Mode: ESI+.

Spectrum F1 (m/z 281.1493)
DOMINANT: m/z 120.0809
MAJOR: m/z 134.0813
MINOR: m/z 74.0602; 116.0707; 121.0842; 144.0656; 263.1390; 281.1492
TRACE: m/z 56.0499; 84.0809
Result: C14H21N2O4+; most likely C14H20N2O4 as [M+H]+. No structure assigned. Likely class: Carboxylic acids and derivatives. Estimated probability 1.00. Retention 120 s.
Ranked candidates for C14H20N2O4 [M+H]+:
COC(=O)C(NC(=O)C(N)Cc1ccccc1)C(C)O (in silico) 21%
other 79%
Peaks:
74.0602 C3H8NO+
84.0809 C5H10N+
116.0707 C5H10NO2+
120.0809 C8H10N+
134.0813 C5H12NO3+
144.0656 C6H10NO3+
263.1390 C14H19N2O3+
281.1492 C14H21N2O4+ (precursor)

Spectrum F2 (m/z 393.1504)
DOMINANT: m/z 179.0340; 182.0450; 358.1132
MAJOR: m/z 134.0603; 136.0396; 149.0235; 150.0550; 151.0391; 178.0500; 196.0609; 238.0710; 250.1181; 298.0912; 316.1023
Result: C15H25N2O10+; most likely C15H21NO10 as [M+NH4]+. No structure assigned. Likely class: Carboxylic acids and derivatives. Estimated probability 0.99. Retention 91 s.
Ranked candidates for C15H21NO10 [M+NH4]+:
CC(=O)NC1C(OC(C)=O)CC2(O)OC1C(C(O)COC(C)=O)OC2=O 7%
CC(=O)NC1C(O)C=C(C(=O)O)OC1C(OC(C)=O)C(O)COC(C)=O (in silico) 7%
CC(=O)NC1C(O)C=C(C(=O)O)OC1C(O)C(COC(C)=O)OC(C)=O (in silico) 3%
other 83%
Peaks:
134.0603 C8H8NO+
136.0396 C7H6NO2+
149.0235 C8H5O3+
150.0550 C8H8NO2+
151.0391 C8H7O3+
178.0500 C9H8NO3+
179.0340 C9H7O4+
182.0450 C8H8NO4+
196.0609 C9H10NO4+
298.0912 C13H16NO7+
316.1023 C13H18NO8+
358.1132 C15H20NO9+

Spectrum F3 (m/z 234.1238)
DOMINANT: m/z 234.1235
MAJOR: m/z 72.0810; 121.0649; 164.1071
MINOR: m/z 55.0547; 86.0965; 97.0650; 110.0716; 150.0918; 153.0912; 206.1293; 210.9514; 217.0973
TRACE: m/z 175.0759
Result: C12H16N3O2+; most likely C12H15N3O2 as [M+H]+. No structure assigned. Estimated probability 0.82. Retention 133 s.
Peaks:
55.0547 C4H7+
72.0810 C4H10N+
86.0965 C5H12N+
97.0650 C6H9O+
110.0716 C5H8N3+
121.0649 C8H9O+
150.0918 C9H12NO+
153.0912 C9H13O2+
164.1071 C10H14NO+
175.0759 C11H11O2+
206.1293 C11H16N3O+
217.0973 C12H13N2O2+
234.1235 C12H16N3O2+ (precursor)

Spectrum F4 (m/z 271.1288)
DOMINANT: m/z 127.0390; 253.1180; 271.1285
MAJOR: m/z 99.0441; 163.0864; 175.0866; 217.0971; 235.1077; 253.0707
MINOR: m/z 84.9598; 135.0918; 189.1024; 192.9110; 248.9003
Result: C12H19N2O5+; most likely C12H18N2O5 as [M+H]+. No structure assigned. Estimated probability 0.92. Retention 62 s.
Ranked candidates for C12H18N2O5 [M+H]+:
OCC(O)C=Cc1cnc(CC(O)C(O)CO)cn1 11%
other 89%
Peaks:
99.0441 C5H7O2+
127.0390 C6H7O3+
135.0918 C8H11N2+
163.0864 C9H11N2O+
175.0866 C10H11N2O+
189.1024 C11H13N2O+
217.0971 C12H13N2O2+
235.1077 C12H15N2O3+
253.1180 C12H17N2O4+
271.1285 C12H19N2O5+ (precursor)

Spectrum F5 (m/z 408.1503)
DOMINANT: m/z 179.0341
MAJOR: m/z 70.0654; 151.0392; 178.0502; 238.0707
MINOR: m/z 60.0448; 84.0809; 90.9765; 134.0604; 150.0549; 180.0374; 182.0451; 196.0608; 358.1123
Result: C16H26NO11+; most likely C16H25NO11 as [M+H]+. No structure assigned. Likely class: Organooxygen compounds. Estimated probability 0.91. Retention 72 s.
Ranked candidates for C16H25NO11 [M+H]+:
COC1(C(=O)O)CC(O)C(NC(C)=O)C(C(OC(C)=O)C(O)COC(C)=O)O1 (in silico) 6%
COC1(C(=O)O)CC(OC(C)=O)C(NC(C)=O)C(C(O)C(O)COC(C)=O)O1 3%
COC(COC(C)=O)C(OC(C)=O)C1OC(O)(C(=O)O)CC(O)C1NC(C)=O (in silico) 3%
other 88%
Peaks:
60.0448 C2H6NO+
70.0654 C4H8N+
84.0809 C5H10N+
134.0604 C8H8NO+
150.0549 C8H8NO2+
151.0392 C8H7O3+
178.0502 C9H8NO3+
179.0341 C9H7O4+
182.0451 C8H8NO4+
196.0608 C9H10NO4+
358.1123 C15H20NO9+

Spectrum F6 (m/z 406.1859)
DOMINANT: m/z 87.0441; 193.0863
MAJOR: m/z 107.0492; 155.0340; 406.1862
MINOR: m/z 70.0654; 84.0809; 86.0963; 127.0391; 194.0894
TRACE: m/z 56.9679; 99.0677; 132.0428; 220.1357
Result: Best ion formula, uncertain: C21H28NO7+. Estimated probability 0.66. Retention 92 s.
Peaks:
70.0654 C4H8N+
84.0809 C5H10N+
86.0963 C5H12N+
87.0441 C4H7O2+
107.0492 C7H7O+
127.0391 C6H7O3+
155.0340 C7H7O4+
193.0863 C11H13O3+
406.1862 C21H28NO7+ (precursor)

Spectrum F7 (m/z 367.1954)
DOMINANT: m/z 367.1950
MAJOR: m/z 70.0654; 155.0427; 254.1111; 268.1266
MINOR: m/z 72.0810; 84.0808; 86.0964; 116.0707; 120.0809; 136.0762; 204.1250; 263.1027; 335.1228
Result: C15H28N4NaO5+; most likely C15H28N4O5 as [M+Na]+. No structure assigned. Estimated probability 0.94. Retention 128 s.
Peaks:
70.0654 C4H8N+
72.0810 C4H10N+
84.0808 C5H10N+
86.0964 C5H12N+
116.0707 C5H10NO2+
120.0809 C8H10N+
136.0762 C8H10NO+
155.0427 C4H8N2NaO3+
204.1250 C12H16N2O+•
254.1111 C9H17N3NaO4+
268.1266 C10H19N3NaO4+
367.1950 C15H28N4NaO5+ (precursor)

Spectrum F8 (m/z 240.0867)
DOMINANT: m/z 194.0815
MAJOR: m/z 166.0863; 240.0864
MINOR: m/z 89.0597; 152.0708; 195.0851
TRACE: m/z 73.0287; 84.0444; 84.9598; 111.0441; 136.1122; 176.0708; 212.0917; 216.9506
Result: Composition C11H14NO5+; not identified further. Estimated probability 1.00. Retention 51 s.
Peaks:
84.0444 C4H6NO+
89.0597 C4H9O2+
111.0441 C6H7O2+
152.0708 C8H10NO2+
166.0863 C9H12NO2+
194.0815 C10H12NO3+
240.0864 C11H14NO5+ (precursor)

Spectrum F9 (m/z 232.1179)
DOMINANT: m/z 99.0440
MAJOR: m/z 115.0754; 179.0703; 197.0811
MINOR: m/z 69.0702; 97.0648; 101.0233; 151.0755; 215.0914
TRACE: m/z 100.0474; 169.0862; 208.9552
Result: C10H18NO5+; most likely C10H14O5 as [M+NH4]+. No structure assigned. Estimated probability 0.99. Retention 102 s.
Ranked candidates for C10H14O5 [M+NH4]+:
5-(2-methyl-5-oxooxolan-2-yl)-4-oxopentanoic acid, CC1(CC(=O)CCC(=O)O)CCC(=O)O1 21%
O=C1CCC(=O)OC2(O)CCCCC2O1 12%
CC1OC(=O)CCC(=O)CC(O)C2OC12 5%
CC(=O)CCC(=O)CC(=O)CCC(=O)O (in silico) 4%
CC12CCCC(CCC(=O)O)(O1)C(=O)O2 3%
other 55%
Peaks:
69.0702 C5H9+
97.0648 C6H9O+
99.0440 C5H7O2+
101.0233 C4H5O3+
115.0754 C6H11O2+
151.0755 C9H11O2+
179.0703 C10H11O3+
197.0811 C10H13O4+
215.0914 C10H15O5+

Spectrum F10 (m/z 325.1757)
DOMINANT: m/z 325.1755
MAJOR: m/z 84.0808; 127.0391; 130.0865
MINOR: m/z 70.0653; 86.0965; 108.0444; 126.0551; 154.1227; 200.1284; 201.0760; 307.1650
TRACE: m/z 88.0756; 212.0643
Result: Best ion formula, uncertain: C16H25N2O5+. Estimated probability 0.86. Retention 46 s.
Peaks:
70.0653 C4H8N+
84.0808 C5H10N+
86.0965 C5H12N+
88.0756 C4H10NO+
108.0444 C6H6NO+
126.0551 C6H8NO2+
127.0391 C6H7O3+
130.0865 C6H12NO2+
154.1227 C9H16NO+
200.1284 C10H18NO3+
201.0760 C9H13O5+
307.1650 C16H23N2O4+
325.1755 C16H25N2O5+ (precursor)

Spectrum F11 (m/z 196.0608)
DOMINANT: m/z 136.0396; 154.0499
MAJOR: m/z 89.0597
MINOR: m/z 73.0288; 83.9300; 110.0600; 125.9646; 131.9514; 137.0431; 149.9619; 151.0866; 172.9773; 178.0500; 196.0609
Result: C9H10NO4+; most likely C9H9NO4 as [M+H]+. No structure assigned. Estimated probability 0.97. Retention 90 s.
Peaks:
73.0288 C3H5O2+
110.0600 C6H8NO+
136.0396 C7H6NO2+
154.0499 C7H8NO3+
178.0500 C9H8NO3+
196.0609 C9H10NO4+ (precursor)

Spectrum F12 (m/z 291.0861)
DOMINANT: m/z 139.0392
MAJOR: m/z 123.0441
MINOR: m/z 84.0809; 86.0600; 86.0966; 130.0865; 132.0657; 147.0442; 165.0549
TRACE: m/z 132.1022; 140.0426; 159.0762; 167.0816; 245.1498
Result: Composition C15H15O6+; not identified further. Estimated probability 1.00. Retention 54 s.
Ranked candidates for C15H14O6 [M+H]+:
epicatechin, Oc1cc(O)c2c(c1)OC(c1ccc(O)c(O)c1)C(O)C2 36%
other 64%
Peaks:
123.0441 C7H7O2+
139.0392 C7H7O3+
147.0442 C9H7O2+
165.0549 C9H9O3+

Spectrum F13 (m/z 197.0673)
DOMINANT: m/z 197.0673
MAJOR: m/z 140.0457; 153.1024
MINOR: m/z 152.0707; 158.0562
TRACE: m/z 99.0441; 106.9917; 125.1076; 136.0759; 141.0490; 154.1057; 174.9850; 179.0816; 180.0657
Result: C7H9N4O3+; most likely C7H8N4O3 as [M+H]+. No structure assigned. Likely class: Imidazopyrimidines. Estimated probability 0.94. Retention 56 s.
Ranked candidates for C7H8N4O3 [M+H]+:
1,7-dimethyluric acid, Cn1c(=O)[nH]c2[nH]c(=O)n(C)c2c1=O 37%
1,3-dimethyluric acid, Cn1c(=O)c2[nH]c(=O)[nH]c2n(C)c1=O 5%
1,9-dimethyluric acid, Cn1c(=O)[nH]c2c([nH]c(=O)n2C)c1=O 4%
other 54%
Peaks:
99.0441 C5H7O2+
140.0457 C5H6N3O2+
158.0562 C5H8N3O3+
197.0673 C7H9N4O3+ (precursor)

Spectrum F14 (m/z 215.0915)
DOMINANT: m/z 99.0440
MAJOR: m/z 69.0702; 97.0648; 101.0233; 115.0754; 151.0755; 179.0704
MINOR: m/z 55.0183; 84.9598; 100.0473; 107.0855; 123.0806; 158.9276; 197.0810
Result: C10H15O5+; most likely C10H14O5 as [M+H]+. No structure assigned. Estimated probability 0.98. Retention 103 s.
Ranked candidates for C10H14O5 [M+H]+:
5-(2-methyl-5-oxooxolan-2-yl)-4-oxopentanoic acid, CC1(CC(=O)CCC(=O)O)CCC(=O)O1 22%
O=C1CCC(=O)OC2(O)CCCCC2O1 5%
CC1OC(=O)CCC(=O)CC(O)C2OC12 3%
CC12CCCC(CCC(=O)O)(O1)C(=O)O2 3%
other 67%
Peaks:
55.0183 C3H3O+
69.0702 C5H9+
97.0648 C6H9O+
99.0440 C5H7O2+
101.0233 C4H5O3+
107.0855 C8H11+
115.0754 C6H11O2+
123.0806 C8H11O+
151.0755 C9H11O2+
179.0704 C10H11O3+
197.0810 C10H13O4+

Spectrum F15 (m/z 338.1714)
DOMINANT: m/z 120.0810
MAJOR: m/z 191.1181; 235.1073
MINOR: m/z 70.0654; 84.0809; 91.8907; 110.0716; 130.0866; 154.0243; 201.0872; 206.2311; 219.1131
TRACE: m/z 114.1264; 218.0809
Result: C16H24N3O5+; most likely C16H23N3O5 as [M+H]+. No structure assigned. Estimated probability 0.95. Retention 61 s.
Ranked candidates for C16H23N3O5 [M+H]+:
Ala-Phe-Thr, CC(N)C(=O)NC(Cc1ccccc1)C(=O)NC(C(=O)O)C(C)O 14%
other 86%
Peaks:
70.0654 C4H8N+
84.0809 C5H10N+
110.0716 C5H8N3+
120.0810 C8H10N+
130.0866 C6H12NO2+
154.0243 C5H4N3O3+
191.1181 C11H15N2O+
201.0872 C8H13N2O4+
218.0809 C12H12NO3+
219.1131 C12H15N2O2+
235.1073 C12H15N2O3+

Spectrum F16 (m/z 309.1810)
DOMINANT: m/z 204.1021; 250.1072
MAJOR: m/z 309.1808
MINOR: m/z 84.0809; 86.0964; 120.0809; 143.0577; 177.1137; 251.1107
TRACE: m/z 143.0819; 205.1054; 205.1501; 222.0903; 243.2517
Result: C16H25N2O4+; most likely C16H25N2O4 as [M]+. No structure assigned. Estimated probability 0.93. Retention 109 s.
Ranked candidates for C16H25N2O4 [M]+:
C[N+](C)(C)CC(O)CC(=O)NC(Cc1ccccc1)C(=O)O (in silico) 21%
other 79%
Peaks:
84.0809 C5H10N+
86.0964 C5H12N+
120.0809 C8H10N+
143.0819 C6H11N2O2+
204.1021 C12H14NO2+
250.1072 C13H16NO4+
309.1808 C16H25N2O4+ (precursor)

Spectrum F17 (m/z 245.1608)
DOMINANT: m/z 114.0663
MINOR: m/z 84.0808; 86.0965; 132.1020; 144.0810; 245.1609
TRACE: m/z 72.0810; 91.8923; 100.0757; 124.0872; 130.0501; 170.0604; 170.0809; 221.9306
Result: C10H21N4O3+; most likely C10H20N4O3 as [M+H]+. No structure assigned. Likely class: Carboxylic acids and derivatives. Estimated probability 0.94. Retention 76 s.
Ranked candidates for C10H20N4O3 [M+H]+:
CCC(C)C(NC(=O)CN(C)C(=N)N)C(=O)O 10%
CC(C)CC(NC(=O)CN(C)C(=N)N)C(=O)O 10%
other 80%
Peaks:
84.0808 C5H10N+
86.0965 C5H12N+
100.0757 C5H10NO+
114.0663 C4H8N3O+
132.1020 C6H14NO2+
245.1609 C10H21N4O3+ (precursor)

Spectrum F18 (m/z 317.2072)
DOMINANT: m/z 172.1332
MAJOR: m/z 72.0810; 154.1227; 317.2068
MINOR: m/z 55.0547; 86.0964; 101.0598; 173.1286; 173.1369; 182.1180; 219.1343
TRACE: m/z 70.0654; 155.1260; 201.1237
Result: C15H29N2O5+; most likely C15H28N2O5 as [M+H]+. No structure assigned. Likely class: Carboxylic acids and derivatives. Estimated probability 0.96. Retention 84 s.
Ranked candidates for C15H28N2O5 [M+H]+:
CCC(O)CC(=O)NC(C(=O)NC(C(=O)O)C(C)C)C(C)C (in silico) 12%
other 88%
Peaks:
55.0547 C4H7+
72.0810 C4H10N+
86.0964 C5H12N+
101.0598 C5H9O2+
154.1227 C9H16NO+
172.1332 C9H18NO2+
173.1286 C8H17N2O2+
182.1180 C10H16NO2+
201.1237 C9H17N2O3+
219.1343 C9H19N2O4+
317.2068 C15H29N2O5+ (precursor)

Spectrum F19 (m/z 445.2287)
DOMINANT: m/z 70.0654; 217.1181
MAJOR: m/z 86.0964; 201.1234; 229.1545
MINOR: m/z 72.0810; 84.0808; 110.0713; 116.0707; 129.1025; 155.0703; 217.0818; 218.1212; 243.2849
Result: C19H33N4O8+; most likely C19H32N4O8 as [M+H]+. No structure assigned. Estimated probability 0.92. Retention 116 s.
Peaks:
70.0654 C4H8N+
72.0810 C4H10N+
84.0808 C5H10N+
86.0964 C5H12N+
110.0713 C5H8N3+
116.0707 C5H10NO2+
129.1025 C6H13N2O+
155.0703 C8H11O3+
201.1234 C9H17N2O3+
217.0818 C8H13N2O5+
217.1181 C9H17N2O4+
229.1545 C11H21N2O3+

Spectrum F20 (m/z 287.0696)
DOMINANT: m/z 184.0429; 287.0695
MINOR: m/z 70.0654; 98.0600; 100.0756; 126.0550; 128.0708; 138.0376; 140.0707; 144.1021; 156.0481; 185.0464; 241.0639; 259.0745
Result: Composition C11H15N2O5S+; not identified further. Estimated probability 0.99. Retention 46 s.
Peaks:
70.0654 C4H8N+
98.0600 C5H8NO+
100.0756 C5H10NO+
126.0550 C6H8NO2+
128.0708 C6H10NO2+
138.0376 C7H8NS+
140.0707 C7H10NO2+
156.0481 C7H10NOS+
184.0429 C8H10NO2S+
241.0639 C10H13N2O3S+
259.0745 C10H15N2O4S+
287.0695 C11H15N2O5S+ (precursor)

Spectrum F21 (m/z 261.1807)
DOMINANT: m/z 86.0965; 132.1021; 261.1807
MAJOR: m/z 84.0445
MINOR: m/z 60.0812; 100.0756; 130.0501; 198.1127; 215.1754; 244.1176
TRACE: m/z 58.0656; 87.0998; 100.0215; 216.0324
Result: Composition C12H25N2O4+; not identified further. Estimated probability 0.96. Retention 71 s.
Peaks:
58.0656 C3H8N+
60.0812 C3H10N+
84.0445 C4H6NO+
86.0965 C5H12N+
100.0756 C5H10NO+
130.0501 C5H8NO3+
132.1021 C6H14NO2+
198.1127 C10H16NO3+
215.1754 C11H23N2O2+
261.1807 C12H25N2O4+ (precursor)

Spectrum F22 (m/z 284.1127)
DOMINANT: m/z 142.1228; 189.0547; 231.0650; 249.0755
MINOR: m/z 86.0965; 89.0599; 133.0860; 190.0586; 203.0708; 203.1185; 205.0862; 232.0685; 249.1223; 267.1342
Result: C13H18NO6+; most likely C13H14O6 as [M+NH4]+. No structure assigned. Estimated probability 0.93. Retention 98 s.
Peaks:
89.0599 C4H9O2+
133.0860 C6H13O3+
189.0547 C11H9O3+
203.0708 C12H11O3+
205.0862 C12H13O3+
231.0650 C13H11O4+
249.0755 C13H13O5+

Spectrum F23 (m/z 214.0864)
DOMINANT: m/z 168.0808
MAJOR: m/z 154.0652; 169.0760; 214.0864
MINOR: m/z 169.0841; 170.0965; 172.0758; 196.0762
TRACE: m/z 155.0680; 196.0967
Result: Composition C13H12NO2+; not identified further. Estimated probability 1.00. Retention 129 s.
Peaks:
154.0652 C11H8N+
168.0808 C12H10N+
170.0965 C12H12N+
172.0758 C11H10NO+
196.0762 C13H10NO+
214.0864 C13H12NO2+ (precursor)

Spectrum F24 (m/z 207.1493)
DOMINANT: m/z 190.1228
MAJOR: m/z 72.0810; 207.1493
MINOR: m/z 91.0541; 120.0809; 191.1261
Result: C12H19N2O+; most likely C12H18N2O as [M+H]+. No structure assigned. Likely class: Benzene and substituted derivatives. Estimated probability 0.99. Retention 70 s.
Ranked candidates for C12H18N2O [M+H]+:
N-(4-aminobutyl)-2-phenylacetamide, NCCCCNC(=O)Cc1ccccc1 (in silico) 22%
other 78%
Peaks:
72.0810 C4H10N+
91.0541 C7H7+
120.0809 C8H10N+
190.1228 C12H16NO+
207.1493 C12H19N2O+ (precursor)

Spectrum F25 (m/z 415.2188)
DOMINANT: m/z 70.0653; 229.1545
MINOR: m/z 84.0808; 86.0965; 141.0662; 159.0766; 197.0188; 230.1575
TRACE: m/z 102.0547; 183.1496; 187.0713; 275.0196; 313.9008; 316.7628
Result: C18H31N4O7+; most likely C18H30N4O7 as [M+H]+. No structure assigned. Estimated probability 0.97. Retention 112 s.
Peaks:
70.0653 C4H8N+
84.0808 C5H10N+
86.0965 C5H12N+
102.0547 C4H8NO2+
141.0662 C6H9N2O2+
159.0766 C6H11N2O3+
183.1496 C10H19N2O+
187.0713 C7H11N2O4+
197.0188 C7H5N2O5+
229.1545 C11H21N2O3+

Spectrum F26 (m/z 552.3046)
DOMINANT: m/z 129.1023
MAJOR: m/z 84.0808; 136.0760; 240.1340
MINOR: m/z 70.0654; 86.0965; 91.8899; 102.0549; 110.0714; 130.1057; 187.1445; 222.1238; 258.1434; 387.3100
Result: C26H42N5O8+; most likely C26H41N5O8 as [M+H]+. No structure assigned. Likely class: Polypeptides. Estimated probability 0.95. Retention 125 s.
Ranked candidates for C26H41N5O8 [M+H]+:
CCC(C)C(NC(=O)C(Cc1ccc(O)cc1)NC(=O)C(CCCCN)NC(=O)C(N)CCC(=O)O)C(=O)O (in silico) 6%
CC(C)CC(NC(=O)C(Cc1ccc(O)cc1)NC(=O)C(CCCCN)NC(=O)C(N)CCC(=O)O)C(=O)O (in silico) 5%
other 89%
Peaks:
70.0654 C4H8N+
84.0808 C5H10N+
86.0965 C5H12N+
102.0549 C4H8NO2+
110.0714 C5H8N3+
129.1023 C6H13N2O+
136.0760 C8H10NO+
187.1445 C9H19N2O2+
222.1238 C11H16N3O2+
240.1340 C11H18N3O3+

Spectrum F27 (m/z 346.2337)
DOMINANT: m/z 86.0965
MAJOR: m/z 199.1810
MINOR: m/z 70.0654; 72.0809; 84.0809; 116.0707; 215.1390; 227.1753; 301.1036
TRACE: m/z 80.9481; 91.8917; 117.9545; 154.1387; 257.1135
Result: C16H32N3O5+; most likely C16H31N3O5 as [M+H]+. No structure assigned. Likely class: Polypeptides. Estimated probability 0.95. Retention 103 s.
Peaks:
70.0654 C4H8N+
72.0809 C4H10N+
84.0809 C5H10N+
86.0965 C5H12N+
116.0707 C5H10NO2+
199.1810 C11H23N2O+
215.1390 C10H19N2O3+
227.1753 C12H23N2O2+

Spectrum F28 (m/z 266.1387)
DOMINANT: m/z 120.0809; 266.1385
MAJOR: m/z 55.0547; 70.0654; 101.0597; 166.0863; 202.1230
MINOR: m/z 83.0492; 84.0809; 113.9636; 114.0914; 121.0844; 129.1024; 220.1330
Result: Composition C14H20NO4+; not identified further. Likely class: Carboxylic acids and derivatives. Estimated probability 1.00. Retention 72 s.
Peaks:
55.0547 C4H7+
70.0654 C4H8N+
83.0492 C5H7O+
84.0809 C5H10N+
101.0597 C5H9O2+
114.0914 C6H12NO+
120.0809 C8H10N+
166.0863 C9H12NO2+
202.1230 C13H16NO+
220.1330 C13H18NO2+
266.1385 C14H20NO4+ (precursor)

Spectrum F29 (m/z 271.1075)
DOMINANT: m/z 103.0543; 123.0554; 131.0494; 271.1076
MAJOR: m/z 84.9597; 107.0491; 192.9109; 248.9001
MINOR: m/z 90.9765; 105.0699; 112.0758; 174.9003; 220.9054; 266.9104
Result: Composition C15H15N2O3+; not identified further. Estimated probability 0.91. Retention 96 s.
Peaks:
103.0543 C8H7+
105.0699 C8H9+
107.0491 C7H7O+
112.0758 C6H10NO+
123.0554 C6H7N2O+
131.0494 C9H7O+
271.1076 C15H15N2O3+ (precursor)

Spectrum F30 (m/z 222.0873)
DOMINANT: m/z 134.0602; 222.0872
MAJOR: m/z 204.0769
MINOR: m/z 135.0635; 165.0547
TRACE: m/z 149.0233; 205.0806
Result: Composition C10H12N3O3+; not identified further. Estimated probability 0.94. Retention 48 s.
Ranked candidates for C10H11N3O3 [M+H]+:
phorbatopsin B, NC1=NC(=O)C(C(O)c2ccc(O)cc2)N1 17%
CN1C(=Cc2ccc(CO)o2)C(=O)N=C1N (in silico) 3%
other 80%
Peaks:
134.0602 C8H8NO+
165.0547 C9H9O3+
204.0769 C10H10N3O2+
222.0872 C10H12N3O3+ (precursor)

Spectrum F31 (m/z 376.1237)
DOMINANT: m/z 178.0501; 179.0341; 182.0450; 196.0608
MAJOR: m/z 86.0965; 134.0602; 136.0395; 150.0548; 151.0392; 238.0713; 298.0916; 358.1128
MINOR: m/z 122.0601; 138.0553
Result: Composition C15H22NO10+; not identified further. Estimated probability 1.00. Retention 92 s.
Peaks:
86.0965 C5H12N+
122.0601 C7H8NO+
134.0602 C8H8NO+
136.0395 C7H6NO2+
138.0553 C7H8NO2+
150.0548 C8H8NO2+
151.0392 C8H7O3+
178.0501 C9H8NO3+
179.0341 C9H7O4+
182.0450 C8H8NO4+
196.0608 C9H10NO4+
238.0713 C11H12NO5+
298.0916 C13H16NO7+
358.1128 C15H20NO9+

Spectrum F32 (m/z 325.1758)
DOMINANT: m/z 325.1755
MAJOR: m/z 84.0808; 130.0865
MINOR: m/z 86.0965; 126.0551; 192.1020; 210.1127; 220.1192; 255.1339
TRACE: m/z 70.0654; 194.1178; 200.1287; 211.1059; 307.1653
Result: Best ion formula, uncertain: C16H25N2O5+. Likely class: Carboxylic acids and derivatives. Estimated probability 0.87. Retention 125 s.
Peaks:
70.0654 C4H8N+
84.0808 C5H10N+
86.0965 C5H12N+
126.0551 C6H8NO2+
130.0865 C6H12NO2+
192.1020 C11H14NO2+
194.1178 C11H16NO2+
200.1287 C10H18NO3+
210.1127 C11H16NO3+
255.1339 C12H19N2O4+
307.1653 C16H23N2O4+
325.1755 C16H25N2O5+ (precursor)

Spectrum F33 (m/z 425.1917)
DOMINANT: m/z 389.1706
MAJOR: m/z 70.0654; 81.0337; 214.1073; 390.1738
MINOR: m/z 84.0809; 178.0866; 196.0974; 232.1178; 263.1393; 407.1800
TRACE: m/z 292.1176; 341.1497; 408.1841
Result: C20H29N2O8+; most likely C20H28N2O8 as [M+H]+. No structure assigned. Likely class: Carboxylic acids and derivatives. Estimated probability 0.97. Retention 75 s.
Ranked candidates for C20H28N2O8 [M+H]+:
O=C(O)C(Cc1ccccc1)NC(=O)C1CCCN1CC(=O)C(O)C(O)C(O)CO (in silico) 10%
O=C(O)C(Cc1ccccc1)NC(=O)C1CCCN1CC1(O)OC(CO)C(O)C1O (in silico) 9%
other 81%
Peaks:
70.0654 C4H8N+
81.0337 C5H5O+
84.0809 C5H10N+
178.0866 C10H12NO2+
196.0974 C10H14NO3+
214.1073 C10H16NO4+
232.1178 C10H18NO5+
263.1393 C14H19N2O3+
292.1176 C15H18NO5+
341.1497 C19H21N2O4+
389.1706 C20H25N2O6+
407.1800 C20H27N2O7+

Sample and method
Organism or sample type: Homo sapiens
MS platform: Q Exactive
Study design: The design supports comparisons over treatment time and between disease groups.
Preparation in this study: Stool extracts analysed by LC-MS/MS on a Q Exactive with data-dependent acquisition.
Sample: time: week 4; material: feces; clinical group: Crohn's disease
Project: Untargeted Metabolomics Samples UCSD
Accession: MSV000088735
